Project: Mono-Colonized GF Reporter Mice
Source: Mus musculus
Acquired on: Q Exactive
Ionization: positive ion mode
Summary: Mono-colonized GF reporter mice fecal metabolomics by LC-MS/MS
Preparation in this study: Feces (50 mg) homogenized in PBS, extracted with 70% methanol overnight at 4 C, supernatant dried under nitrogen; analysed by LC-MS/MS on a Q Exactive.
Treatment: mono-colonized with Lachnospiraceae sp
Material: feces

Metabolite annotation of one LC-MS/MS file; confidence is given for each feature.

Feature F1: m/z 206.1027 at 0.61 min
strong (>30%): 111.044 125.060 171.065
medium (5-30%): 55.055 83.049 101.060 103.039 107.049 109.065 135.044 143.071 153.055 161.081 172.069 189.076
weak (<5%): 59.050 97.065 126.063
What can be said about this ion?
Peaks explained: 189.076 C8H13O5+, 171.065 C8H11O4+, 153.055 C8H9O3+, 143.071 C7H11O3+, 125.060 C7H9O2+, 111.044 C6H7O2+. C8H16NO5+; most likely C8H12O5 as [M+NH4]+. No structure assigned. (p = 0.98)

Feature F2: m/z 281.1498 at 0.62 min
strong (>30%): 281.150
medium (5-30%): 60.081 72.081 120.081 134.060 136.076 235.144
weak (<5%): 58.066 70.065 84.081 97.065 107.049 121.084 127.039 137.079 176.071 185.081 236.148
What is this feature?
Ion formula C14H21N2O4+; adduct and structure open. Class: Carboxylic acids and derivatives. (p = 1.00).
Possible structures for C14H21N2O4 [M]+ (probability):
- C[N+](C)(C)CC(=O)NC(Cc1ccc(O)cc1)C(=O)O 30%
- other 70%

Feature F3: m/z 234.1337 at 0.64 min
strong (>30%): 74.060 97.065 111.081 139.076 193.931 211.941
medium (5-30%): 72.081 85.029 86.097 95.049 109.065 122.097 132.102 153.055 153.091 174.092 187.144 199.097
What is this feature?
Ion formula C10H20NO5+; adduct and structure open. (p = 0.95)

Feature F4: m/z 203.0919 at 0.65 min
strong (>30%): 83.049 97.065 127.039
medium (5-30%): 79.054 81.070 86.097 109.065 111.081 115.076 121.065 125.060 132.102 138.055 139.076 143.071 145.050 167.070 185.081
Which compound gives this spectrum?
Fragments: 127.039 C6H7O3+, 83.049 C5H7O+. Level 4: C9H15O5+.

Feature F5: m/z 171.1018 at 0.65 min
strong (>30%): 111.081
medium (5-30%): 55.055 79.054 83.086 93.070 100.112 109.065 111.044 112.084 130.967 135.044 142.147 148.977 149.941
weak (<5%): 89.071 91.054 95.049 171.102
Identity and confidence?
Peaks explained: 111.081 C7H11O+, 111.044 C6H7O2+, 109.065 C7H9O+, 93.070 C7H9+, 83.086 C6H11+, 55.055 C4H7+. C9H15O3+; most likely C9H14O3 as [M+H]+. No structure assigned. (p = 0.93)

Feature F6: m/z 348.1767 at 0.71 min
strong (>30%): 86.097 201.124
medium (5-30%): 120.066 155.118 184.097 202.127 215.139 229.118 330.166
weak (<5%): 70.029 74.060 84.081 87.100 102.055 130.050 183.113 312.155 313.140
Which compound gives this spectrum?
Peaks explained: 229.118 C10H17N2O4+, 201.124 C9H17N2O3+, 120.066 C4H10NO3+, 86.097 C5H12N+. C14H26N3O7+; most likely C14H25N3O7 as [M+H]+. No structure assigned. (p = 1.00).
Possible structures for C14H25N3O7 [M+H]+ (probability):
- Asp-Leu-Thr, CC(C)CC(NC(=O)C(N)CC(=O)O)C(=O)NC(C(=O)O)C(C)O 20%
- Asp-Ile-Thr, CCC(C)C(NC(=O)C(N)CC(=O)O)C(=O)NC(C(=O)O)C(C)O 13%
- other 67%

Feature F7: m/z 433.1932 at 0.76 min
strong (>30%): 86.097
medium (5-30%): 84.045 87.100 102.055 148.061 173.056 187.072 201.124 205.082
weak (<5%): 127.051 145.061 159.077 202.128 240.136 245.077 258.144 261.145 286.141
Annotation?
C17H29N4O9+; most likely C17H28N4O9 as [M+H]+. No structure assigned. Class: Polypeptides. (p = 0.95)

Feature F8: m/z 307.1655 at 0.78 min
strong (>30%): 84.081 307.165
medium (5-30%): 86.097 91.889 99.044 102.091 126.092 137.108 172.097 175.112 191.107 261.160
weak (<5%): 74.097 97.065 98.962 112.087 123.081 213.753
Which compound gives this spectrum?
Peaks explained: 261.160 C15H21N2O2+, 102.091 C5H12NO+, 84.081 C5H10N+. Ion formula C16H23N2O4+; adduct and structure open. (p = 0.97).
Possible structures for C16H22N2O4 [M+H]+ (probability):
- CC(=O)NC(CCCCNC(=O)Cc1ccccc1)C(=O)O (in silico) 7%
- CC(=O)NC(CCCCN=CCc1ccc(O)cc1)C(=O)O 3%
- CC(=O)NC(CCCCNC(=O)c1ccc(C)cc1)C(=O)O (in silico) 3%
- other 87%

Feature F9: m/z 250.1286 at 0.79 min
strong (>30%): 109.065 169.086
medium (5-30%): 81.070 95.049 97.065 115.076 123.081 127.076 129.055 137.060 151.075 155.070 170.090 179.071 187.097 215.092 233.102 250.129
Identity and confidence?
Ion formula C10H20NO6+; adduct and structure open. (p = 1.00)

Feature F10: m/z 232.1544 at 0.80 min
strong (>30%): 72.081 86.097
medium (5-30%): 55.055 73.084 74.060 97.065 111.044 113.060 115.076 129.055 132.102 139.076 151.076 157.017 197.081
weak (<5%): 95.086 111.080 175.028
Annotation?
Main product ions: 97.065 C6H9O+, 86.097 C5H12N+, 72.081 C4H10N+. Ion formula C11H22NO4+; adduct and structure open. Class: Carboxylic acids and derivatives. (p = 1.00)

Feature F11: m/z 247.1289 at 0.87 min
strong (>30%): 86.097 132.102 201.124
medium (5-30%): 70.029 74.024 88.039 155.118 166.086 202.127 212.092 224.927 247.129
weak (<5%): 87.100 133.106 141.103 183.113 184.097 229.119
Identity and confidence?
C10H19N2O5+; most likely C10H18N2O5 as [M+H]+. No structure assigned. (p = 0.97).
Possible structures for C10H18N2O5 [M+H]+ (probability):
- beta-Aspartylleucine, CC(C)CC(NC(=O)CC(N)C(=O)O)C(=O)O 43%
- Asp-Ile, CCC(C)C(NC(=O)C(N)CC(=O)O)C(=O)O 3%
- other 54%

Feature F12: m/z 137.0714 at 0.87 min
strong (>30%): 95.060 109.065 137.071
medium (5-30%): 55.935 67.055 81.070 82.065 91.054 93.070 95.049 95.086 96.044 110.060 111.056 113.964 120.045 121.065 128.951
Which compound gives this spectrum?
Peaks explained: 120.045 C7H6NO+, 110.060 C6H8NO+, 96.044 C5H6NO+, 95.060 C5H7N2+, 95.049 C6H7O+, 82.065 C5H8N+. Ion formula C7H9N2O+; adduct and structure open. (p = 0.91)
